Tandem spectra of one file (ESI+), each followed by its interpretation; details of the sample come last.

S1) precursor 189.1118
20-100%: 189.1113 [C9H17O4+ precursor],171.1027 [C9H15O3+ loss of H2O]. 5-20%: 97.1009 [C7H13+ loss of C2H4O4],125.0950 [C8H13O+ loss of CH2O2 + H2O],107.0890,165.9415,126.0999,143.1067 [C8H15O2+ loss of CH2O2],153.0903 [C9H13O2+ loss of 2 H2O],111.0804,156.1670. 0-5%: 172.9665,154.9921,147.1743.
Assignment: Level 3: C9H16O4 | [M+H]+ | Azelaic acid or isomer | O=C(O)CCCCCCCC(=O)O. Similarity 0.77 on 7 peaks. Retention 3.1 min.

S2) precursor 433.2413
20-100%: 245.1378 [C12H21O5+ loss of C9H16O4],227.1264 [C12H19O4+],415.2337 [C21H35O8+ loss of H2O],189.1123 [C9H17O4+],416.2383,171.1028 [C9H15O3+]. 5-20%: 125.0948 [C8H13O+],398.2310,246.1424,397.2242 [C21H33O7+ loss of 2 H2O],190.1154,313.2116,217.1398,417.2296,96.8993,278.1675,424.1285,91.0543 [C7H7+].
Assignment: Ion formula probably C21H37O9+. Retention 4.3 min.

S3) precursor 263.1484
20-100%: 113.0597 [C6H9O2+ loss of C6H14O4],245.1392 [C12H21O5+ loss of H2O]. 5-20%: 114.0630,227.1272 [C12H19O4+ loss of 2 H2O],113.1192,105.0341 [C7H5O+ loss of C5H18O5],171.1013 [C9H15O3+ loss of C3H8O3],191.1411,97.1014 [C7H13+ loss of C5H10O6],125.0952 [C8H13O+ loss of C4H10O5],174.0786,247.1423,126.0839,228.1311. 0-5%: 246.1313,93.0760,189.1067,223.0937.
Assignment: Ion C12H23O6+, likely [M+H]+ of C12H22O6; structure open. Estimated probability 0.94. Retention 3.0 min.
Chance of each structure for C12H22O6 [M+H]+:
  15% C=C(C)C(=O)OCCOCCOCCOCCO
  4% CC(=O)CCCC(=O)OCCOCCOCCO (in silico)
  4% CC=CC(=O)OCCOCCOCCOCCO
  3% O=C(OCCOCCOCCOCCO)C1CC1 (in silico)
  74% not listed

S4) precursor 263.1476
20-100%: 245.1378 [C12H21O5+ loss of H2O],227.1292 [C12H19O4+ loss of 2 H2O],189.1114 [C9H17O4+ loss of C3H6O2],97.1021 [C7H13+ loss of C5H10O6],171.1010 [C9H15O3+ loss of C3H8O3]. 5-20%: 228.1276,246.1419,107.0855 [C8H11+ loss of C4H12O6],125.0958 [C8H13O+ loss of C4H10O5],125.0106,113.0601 [C6H9O2+ loss of C6H14O4],216.0675,221.1111,172.1161,114.0488,143.1077 [C8H15O2+ loss of C4H8O4],190.1155,86.0975.
Assignment: Ion formula probably C12H23O6+. Estimated probability 0.82. Retention 3.0 min.

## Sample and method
Organism: Homo sapiens
Mass spectrometer: maXis
Preparation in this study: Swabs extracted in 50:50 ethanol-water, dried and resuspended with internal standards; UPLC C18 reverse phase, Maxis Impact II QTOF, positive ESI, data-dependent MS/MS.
Run details: method: reverse phase C18, positive ESI, Maxis Impact II; material: skin swab, chest; time: Week 6; clinical group: healthy
Dataset: Lululemon clothes study
MassIVE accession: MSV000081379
